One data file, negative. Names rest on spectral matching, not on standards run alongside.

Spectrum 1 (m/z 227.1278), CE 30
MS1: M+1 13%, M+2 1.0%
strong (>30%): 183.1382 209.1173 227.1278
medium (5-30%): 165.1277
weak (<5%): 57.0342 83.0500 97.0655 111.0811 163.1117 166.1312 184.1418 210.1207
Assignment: The ion is C12H19O4-. Class: Fatty Acyls. (p = 1.00). tR 3.5 min.
Peak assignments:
111.0811 C7H11O-
165.1277 C11H17O- (CH2O3 lost)
183.1382 C11H19O2- (CO2 lost)
209.1173 C12H17O3- (H2O lost)
227.1278 precursor

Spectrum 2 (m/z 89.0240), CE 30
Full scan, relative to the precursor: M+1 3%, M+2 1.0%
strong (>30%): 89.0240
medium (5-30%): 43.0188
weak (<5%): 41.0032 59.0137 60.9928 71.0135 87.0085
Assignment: The ion is C3H5O3-. (p = 1.00). tR 3.5 min.
Peak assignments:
41.0032 C2HO- (CH4O2 lost)
43.0188 C2H3O- (CH2O2 lost)
60.9928 CHO3- (C2H4 lost)
71.0135 C3H3O2- (H2O lost)
89.0240 precursor

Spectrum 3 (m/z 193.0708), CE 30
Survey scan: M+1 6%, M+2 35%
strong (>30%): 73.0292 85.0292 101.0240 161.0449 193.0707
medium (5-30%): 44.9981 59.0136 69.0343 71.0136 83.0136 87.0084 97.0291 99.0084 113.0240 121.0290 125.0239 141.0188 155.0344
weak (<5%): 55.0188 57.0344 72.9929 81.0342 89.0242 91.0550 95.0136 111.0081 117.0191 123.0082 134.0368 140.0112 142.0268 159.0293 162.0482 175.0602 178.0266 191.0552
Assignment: Formula C7H14O6, ion [M-H]-. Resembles Quebrachitol (COC1C(O)C(O)C(O)C(O)C1O) but not peak for peak; possibly an isomer. Class: Organic oxygen compounds / Organooxygen compounds. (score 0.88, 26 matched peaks). tR 3.5 min.
Peak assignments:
55.0188 C3H3O-
57.0344 C3H5O-
59.0136 C2H3O2-
69.0343 C4H5O-
71.0136 C3H3O2-
72.9929 C2HO3-
73.0292 C3H5O2-
81.0342 C5H5O-
83.0136 C4H3O2-
85.0292 C4H5O2-
87.0084 C3H3O3-
95.0136 C5H3O2- (C2H10O4 lost)
97.0291 C5H5O2- (C2H8O4 lost)
99.0084 C4H3O3- (C3H10O3 lost)
101.0240 C4H5O3- (C3H8O3 lost)
111.0081 C5H3O3- (C2H10O3 lost)
113.0240 C5H5O3- (C2H8O3 lost)
125.0239 C6H5O3- (CH8O3 lost)
141.0188 C6H5O4- (CH8O2 lost)
159.0293 C6H7O5- (CH6O lost)
161.0449 C6H9O5- (CH4O lost)
175.0602 C7H11O5- (H2O lost)
193.0707 precursor

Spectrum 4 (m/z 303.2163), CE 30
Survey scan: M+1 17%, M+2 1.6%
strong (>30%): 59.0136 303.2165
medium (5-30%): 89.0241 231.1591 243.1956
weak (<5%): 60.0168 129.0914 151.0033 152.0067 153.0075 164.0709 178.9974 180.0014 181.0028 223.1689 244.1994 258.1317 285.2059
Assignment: The ion is C16H31O5-. (p = 0.99). tR 3.5 min.
Peak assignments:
59.0136 C2H3O2-
89.0241 C3H5O3-
231.1591 C12H23O4- (C4H8O lost)
243.1956 C14H27O3- (C2H4O2 lost)
303.2165 precursor

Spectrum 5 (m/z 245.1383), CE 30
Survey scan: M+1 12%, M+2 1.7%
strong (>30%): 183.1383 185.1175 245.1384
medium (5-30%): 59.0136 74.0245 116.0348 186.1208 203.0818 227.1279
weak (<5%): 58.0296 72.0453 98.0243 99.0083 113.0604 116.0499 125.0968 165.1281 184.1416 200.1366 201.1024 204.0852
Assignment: The ion is C12H21O5-. Class: Hydroxy acids and derivatives. (p = 1.00). tR 3.4 min.
Peak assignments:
59.0136 C2H3O2-
183.1383 C11H19O2- (CH2O3 lost)
185.1175 C10H17O3- (C2H4O2 lost)
227.1279 C12H19O4- (H2O lost)
245.1384 precursor

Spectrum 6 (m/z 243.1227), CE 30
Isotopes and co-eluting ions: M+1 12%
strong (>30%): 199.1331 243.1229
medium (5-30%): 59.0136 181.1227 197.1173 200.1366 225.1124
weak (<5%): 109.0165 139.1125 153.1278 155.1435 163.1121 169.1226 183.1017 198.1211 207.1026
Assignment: The ion is C12H19O5-. (p = 1.00). tR 3.5 min.
Peak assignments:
59.0136 C2H3O2-
181.1227 C11H17O2- (CH2O3 lost)
197.1173 C11H17O3- (CH2O2 lost)
199.1331 C11H19O3- (CO2 lost)
225.1124 C12H17O4- (H2O lost)
243.1229 precursor

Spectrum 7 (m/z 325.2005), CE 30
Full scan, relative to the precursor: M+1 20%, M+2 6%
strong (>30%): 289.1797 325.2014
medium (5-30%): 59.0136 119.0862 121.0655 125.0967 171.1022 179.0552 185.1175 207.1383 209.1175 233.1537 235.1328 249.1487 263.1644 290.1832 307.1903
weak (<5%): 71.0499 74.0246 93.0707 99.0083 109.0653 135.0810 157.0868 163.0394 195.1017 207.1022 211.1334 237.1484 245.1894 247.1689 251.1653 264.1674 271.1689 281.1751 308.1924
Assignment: The ion is C18H29O5-. Class: Fatty Acyls. (p = 1.00). tR 3.5 min.
Peak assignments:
59.0136 C2H3O2-
119.0862 C9H11-
121.0655 C8H9O-
125.0967 C8H13O-
171.1022 C9H15O3-
185.1175 C10H17O3-
207.1383 C13H19O2-
209.1175 C12H17O3-
211.1334 C12H19O3-
233.1537 C15H21O2- (C3H8O3 lost)
235.1328 C14H19O3- (C4H10O2 lost)
237.1484 C14H21O3- (C4H8O2 lost)
249.1487 C15H21O3- (C3H8O2 lost)
263.1644 C16H23O3- (C2H6O2 lost)
271.1689 C18H23O2- (3 H2O lost)
289.1797 C18H25O3- (2 H2O lost)
307.1903 C18H27O4- (H2O lost)
325.2014 precursor

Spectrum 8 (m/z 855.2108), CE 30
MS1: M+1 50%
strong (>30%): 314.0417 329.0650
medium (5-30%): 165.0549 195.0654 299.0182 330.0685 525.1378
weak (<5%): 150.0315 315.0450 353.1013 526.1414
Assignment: Unknown. tR 3.6 min.

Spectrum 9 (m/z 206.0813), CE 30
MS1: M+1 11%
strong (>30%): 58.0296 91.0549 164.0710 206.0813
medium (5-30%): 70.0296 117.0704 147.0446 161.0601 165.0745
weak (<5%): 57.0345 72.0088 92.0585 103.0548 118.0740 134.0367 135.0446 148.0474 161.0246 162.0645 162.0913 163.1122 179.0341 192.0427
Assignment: Putatively N-acetylphenylalanine (C11H13NO3, [M-H]-): CC(=O)NC(Cc1ccccc1)C(=O)O. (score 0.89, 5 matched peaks). tR 3.5 min.
Peak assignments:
58.0296 C2H4NO-
70.0296 C3H4NO-
91.0549 C7H7- (*Cc1ccccc1)
147.0446 C9H7O2- (*C(Cc1ccccc1)C(=O)O)
164.0710 C9H10NO2- (C2H2O lost)
206.0813 precursor

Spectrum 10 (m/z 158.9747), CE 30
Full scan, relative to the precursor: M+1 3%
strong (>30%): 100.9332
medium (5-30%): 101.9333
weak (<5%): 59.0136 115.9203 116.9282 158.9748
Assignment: No confident match or formula. tR 3.6 min.

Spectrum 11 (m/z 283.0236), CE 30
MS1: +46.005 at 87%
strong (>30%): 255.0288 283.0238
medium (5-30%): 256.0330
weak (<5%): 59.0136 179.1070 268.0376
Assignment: Ion C15H7O6-, likely [M-H]- of C15H8O6; structure open. (p = 0.99). tR 3.5 min.

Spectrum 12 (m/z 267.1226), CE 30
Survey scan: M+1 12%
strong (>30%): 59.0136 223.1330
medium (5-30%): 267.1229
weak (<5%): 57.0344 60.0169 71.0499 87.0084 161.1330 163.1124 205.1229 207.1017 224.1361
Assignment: Ion C14H19O5-, likely [M-H]- of C14H20O5; structure open. (p = 0.98). tR 3.6 min.
Peak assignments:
59.0136 C2H3O2-
223.1330 C13H19O3- (CO2 lost)
267.1229 precursor

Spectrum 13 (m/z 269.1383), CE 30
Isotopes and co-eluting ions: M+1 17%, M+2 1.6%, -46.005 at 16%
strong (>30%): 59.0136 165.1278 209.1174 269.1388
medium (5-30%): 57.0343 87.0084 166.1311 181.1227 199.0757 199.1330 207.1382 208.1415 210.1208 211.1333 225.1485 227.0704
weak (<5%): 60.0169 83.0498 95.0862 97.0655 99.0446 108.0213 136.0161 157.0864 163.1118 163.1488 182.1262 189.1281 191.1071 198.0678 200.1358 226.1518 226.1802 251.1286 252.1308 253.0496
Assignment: The ion is C14H21O5-. (p = 1.00). tR 3.5 min.
Peak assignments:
57.0343 C3H5O-
59.0136 C2H3O2-
87.0084 C3H3O3-
165.1278 C11H17O-
181.1227 C11H17O2- (C3H4O3 lost)
199.0757 C13H11O2- (CH10O3 lost)
199.1330 C11H19O3- (C3H2O2 lost)
207.1382 C13H19O2- (CH2O3 lost)
209.1174 C12H17O3- (C2H4O2 lost)
211.1333 C12H19O3- (C2H2O2 lost)
225.1485 C13H21O3- (CO2 lost)
251.1286 C14H19O4- (H2O lost)
269.1388 precursor

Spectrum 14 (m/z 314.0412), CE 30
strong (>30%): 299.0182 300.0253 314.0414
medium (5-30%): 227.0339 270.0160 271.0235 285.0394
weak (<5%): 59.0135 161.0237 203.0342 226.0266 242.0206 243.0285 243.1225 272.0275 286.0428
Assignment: No confident match or formula. tR 3.5 min.

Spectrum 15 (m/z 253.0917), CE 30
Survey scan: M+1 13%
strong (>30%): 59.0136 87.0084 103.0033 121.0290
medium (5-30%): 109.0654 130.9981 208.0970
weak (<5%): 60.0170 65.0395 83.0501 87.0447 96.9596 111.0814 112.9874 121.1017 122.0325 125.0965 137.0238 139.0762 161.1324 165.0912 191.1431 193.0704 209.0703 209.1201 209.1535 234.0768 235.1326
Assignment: The ion is C9H17O8-. (p = 0.99). tR 3.5 min.
Possible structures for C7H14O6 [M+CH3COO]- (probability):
Quebrachitol, COC1C(O)C(O)C(O)C(O)C1O (0.10)
Methyl beta-galactoside, COC1OC(CO)C(O)C(O)C1O (0.04)
not listed (0.86)
Peak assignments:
59.0136 C2H3O2-
87.0084 C3H3O3-
103.0033 C3H3O4-
109.0654 C7H9O-
121.0290 C7H5O2-
130.9981 C4H3O5-

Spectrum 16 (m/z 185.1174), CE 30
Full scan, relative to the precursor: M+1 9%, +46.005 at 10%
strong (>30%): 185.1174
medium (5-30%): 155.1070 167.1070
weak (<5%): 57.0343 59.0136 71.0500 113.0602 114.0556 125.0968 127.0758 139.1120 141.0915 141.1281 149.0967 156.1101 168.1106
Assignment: The ion is C10H17O3-. Possibly formed in the source. (p = 1.00). tR 3.4 min.
Peak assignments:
57.0343 C3H5O-
59.0136 C2H3O2-
71.0500 C4H7O-
113.0602 C6H9O2- (C4H8O lost)
125.0968 C8H13O- (C2H4O2 lost)
127.0758 C7H11O2- (C3H6O lost)
139.1120 C9H15O- (CH2O2 lost)
141.0915 C8H13O2- (C2H4O lost)
141.1281 C9H17O- (CO2 lost)
149.0967 C10H13O- (2 H2O lost)
155.1070 C9H15O2- (CH2O lost)
167.1070 C10H15O2- (H2O lost)
185.1174 precursor

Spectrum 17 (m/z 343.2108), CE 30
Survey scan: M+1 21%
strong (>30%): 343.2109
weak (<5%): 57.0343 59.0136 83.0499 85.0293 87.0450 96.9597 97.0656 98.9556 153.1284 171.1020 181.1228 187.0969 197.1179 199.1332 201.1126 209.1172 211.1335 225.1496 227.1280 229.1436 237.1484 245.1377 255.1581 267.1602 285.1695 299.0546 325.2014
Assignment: The ion is C18H31O6-. (p = 1.00). tR 3.5 min.
Peak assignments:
57.0343 C3H5O-
59.0136 C2H3O2-
83.0499 C5H7O-
85.0293 C4H5O2-
87.0450 C4H7O2-
97.0656 C6H9O-
153.1284 C10H17O-
171.1020 C9H15O3-
181.1228 C11H17O2-
187.0969 C9H15O4-
197.1179 C11H17O3-
199.1332 C11H19O3-
201.1126 C10H17O4-
209.1172 C12H17O3-
211.1335 C12H19O3-
225.1496 C13H21O3-
227.1280 C12H19O4-
229.1436 C12H21O4-
237.1484 C14H21O3-
245.1377 C12H21O5- (C6H10O lost)
255.1581 C14H23O4- (C4H8O2 lost)
285.1695 C15H25O5- (C3H6O lost)
325.2014 C18H29O5- (H2O lost)
343.2109 precursor

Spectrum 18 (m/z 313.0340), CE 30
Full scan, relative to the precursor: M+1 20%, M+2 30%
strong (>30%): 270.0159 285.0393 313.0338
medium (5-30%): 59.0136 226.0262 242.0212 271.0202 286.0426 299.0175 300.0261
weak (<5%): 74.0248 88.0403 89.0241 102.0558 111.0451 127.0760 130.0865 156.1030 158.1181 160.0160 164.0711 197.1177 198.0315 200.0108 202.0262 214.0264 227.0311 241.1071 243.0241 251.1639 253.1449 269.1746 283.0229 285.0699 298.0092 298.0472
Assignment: Ion C16H9O7-, likely [M-H]- of C16H10O7; structure open. (p = 0.99). tR 3.4 min.
Peak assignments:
285.0393 C15H9O6- (CO lost)
313.0338 precursor

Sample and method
Source: Medicago sativa (alfalfa silage)
MS platform: Thermo Orbitrap Exploris 120
Material: alfalfa silage
Treatment: no inoculation (water spray control)
Method: negative mode
This injection: factor: No inoculation; chromatography: Reversed phase; Phenomenex Kinetex HILIC (50 x 2.1 mm, 2.6 μm); sample source: CK Silage
Data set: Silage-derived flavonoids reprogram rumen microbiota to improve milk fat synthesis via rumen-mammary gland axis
